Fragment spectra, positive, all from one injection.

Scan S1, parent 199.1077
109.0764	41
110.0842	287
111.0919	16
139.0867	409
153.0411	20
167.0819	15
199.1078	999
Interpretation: The ion is C9H15N2O3+. RT 40 s.
Peak assignments: 199.1078 C9H15N2O3+ (precursor); 139.0867 C7H11N2O+ (loss of C2H4O2); 111.0919 C6H11N2+ (loss of C3H4O3); 109.0764 C6H9N2+ (loss of C3H6O3)

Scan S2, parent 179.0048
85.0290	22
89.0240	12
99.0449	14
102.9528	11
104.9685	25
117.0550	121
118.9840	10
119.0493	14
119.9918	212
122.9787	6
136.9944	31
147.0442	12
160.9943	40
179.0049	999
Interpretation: Tentative: Arsenobetaine (C5H11AsO2, [M+H]+), C[As+](C)(C)CC(=O)[O-], or a close isomer. Belongs to Organic acids and derivatives > Carboxylic acids and derivatives. RT 43 s.

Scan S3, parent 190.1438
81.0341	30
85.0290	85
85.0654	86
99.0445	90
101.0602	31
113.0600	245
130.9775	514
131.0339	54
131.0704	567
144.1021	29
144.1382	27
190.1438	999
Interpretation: The ion is C9H20NO3+. RT 38 s.
Peak assignments: 190.1438 C9H20NO3+ (precursor); 144.1382 C8H18NO+ (loss of CH2O2); 144.1021 C7H14NO2+ (loss of C2H6O); 131.0704 C6H11O3+ (loss of C3H9N); 113.0600 C6H9O2+ (loss of C3H11NO); 101.0602 C5H9O2+ (loss of C4H11NO); 99.0445 C5H7O2+ (loss of C4H13NO); 85.0654 C5H9O+; 85.0290 C4H5O2+; 81.0341 C5H5O+

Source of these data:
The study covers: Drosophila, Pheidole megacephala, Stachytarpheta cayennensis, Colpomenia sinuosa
Mass spectrometer: Q Exactive
Sample metadata: extract: methanol-water (4:1); latitude and longitude as deposited: 21.64 N, 158.07 W; material: insect; method: C18 reverse phase, positive mode, Q Exactive
Study: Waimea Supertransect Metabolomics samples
